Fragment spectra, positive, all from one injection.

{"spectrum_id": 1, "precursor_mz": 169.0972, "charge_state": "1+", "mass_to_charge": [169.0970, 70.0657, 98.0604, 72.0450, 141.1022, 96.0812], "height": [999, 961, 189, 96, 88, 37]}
Ion formula C8H13N2O2+; adduct and structure open. Likely class: Carboxylic acids and derivatives. May be an in-source fragment. Observed at 0.5 min.
Peak formulas, by exact mass: 169.0970 C8H13N2O2+ precursor | 141.1022 C7H13N2O+ | 98.0604 C5H8NO+ | 72.0450 C3H6NO+ | 70.0657 C4H8N+

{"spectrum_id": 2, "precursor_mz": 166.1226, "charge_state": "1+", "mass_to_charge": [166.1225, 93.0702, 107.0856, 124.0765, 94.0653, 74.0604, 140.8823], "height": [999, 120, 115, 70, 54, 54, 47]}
Ion formula C10H16NO+; adduct and structure open. Observed at 0.1 min.
Peak formulas, by exact mass: 166.1225 C10H16NO+ precursor | 124.0765 C7H10NO+ | 107.0856 C8H11+ | 94.0653 C6H8N+ | 93.0702 C7H9+ | 74.0604 C3H8NO+

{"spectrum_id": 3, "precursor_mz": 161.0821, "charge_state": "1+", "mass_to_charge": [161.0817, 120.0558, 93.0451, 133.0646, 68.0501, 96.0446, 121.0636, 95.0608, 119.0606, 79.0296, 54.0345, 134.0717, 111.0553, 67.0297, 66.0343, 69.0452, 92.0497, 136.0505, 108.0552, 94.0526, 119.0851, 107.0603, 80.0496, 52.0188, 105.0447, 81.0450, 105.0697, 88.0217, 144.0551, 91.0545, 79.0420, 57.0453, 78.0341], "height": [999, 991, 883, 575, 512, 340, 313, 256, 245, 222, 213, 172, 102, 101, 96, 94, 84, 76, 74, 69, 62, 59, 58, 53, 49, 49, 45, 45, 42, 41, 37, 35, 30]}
Ion formula C8H9N4+; adduct and structure open. Observed at 0.0 min.
Peak formulas, by exact mass: 161.0817 C8H9N4+ precursor | 144.0551 C8H6N3+ | 134.0717 C7H8N3+ | 121.0636 C6H7N3+• | 120.0558 C6H6N3+ | 119.0606 C7H7N2+ | 108.0552 C5H6N3+ | 107.0603 C6H7N2+ | 105.0447 C6H5N2+ | 95.0608 C5H7N2+ | 93.0451 C5H5N2+ | 92.0497 C6H6N+ | 81.0450 C4H5N2+ | 80.0496 C5H6N+ | 79.0296 C4H3N2+ | 69.0452 C3H5N2+ | 68.0501 C4H6N+ | 67.0297 C3H3N2+ | 66.0343 C4H4N+ | 54.0345 C3H4N+ | 52.0188 C3H2N+

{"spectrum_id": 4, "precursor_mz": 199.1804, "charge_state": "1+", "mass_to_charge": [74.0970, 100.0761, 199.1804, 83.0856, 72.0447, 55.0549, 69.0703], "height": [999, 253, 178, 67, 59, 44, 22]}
Likely formula C11H22N2O ([M+H]+, ion C11H23N2O+). Likely class: Organic carbonic acids and derivatives. Observed at 0.2 min.
Peak formulas, by exact mass: 199.1804 C11H23N2O+ precursor | 100.0761 C5H10NO+ | 83.0856 C6H11+ | 74.0970 C4H12N+ | 72.0447 C3H6NO+ | 55.0549 C4H7+
Structure candidates for C11H22N2O [M+H]+, most likely first: 0.20 3-cyclohexyl-1,1-diethylurea, CCN(CC)C(=O)NC1CCCCC1 | 0.80 none of these

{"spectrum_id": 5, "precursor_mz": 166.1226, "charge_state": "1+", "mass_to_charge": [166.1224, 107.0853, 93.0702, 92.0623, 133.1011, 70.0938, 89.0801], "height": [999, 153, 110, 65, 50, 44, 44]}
Ion formula C10H16NO+; adduct and structure open. Observed at 0.4 min.
Peak formulas, by exact mass: 166.1224 C10H16NO+ precursor | 107.0853 C8H11+ | 93.0702 C7H9+ | 92.0623 C7H8+•

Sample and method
Organism: Escherichia coli
Acquired on: Q Exactive HF
Preparation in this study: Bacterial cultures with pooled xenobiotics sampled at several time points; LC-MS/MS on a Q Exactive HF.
Time: time point 9
Method: Q Exactive HF
Treatment: control (no xenobiotics)
Study: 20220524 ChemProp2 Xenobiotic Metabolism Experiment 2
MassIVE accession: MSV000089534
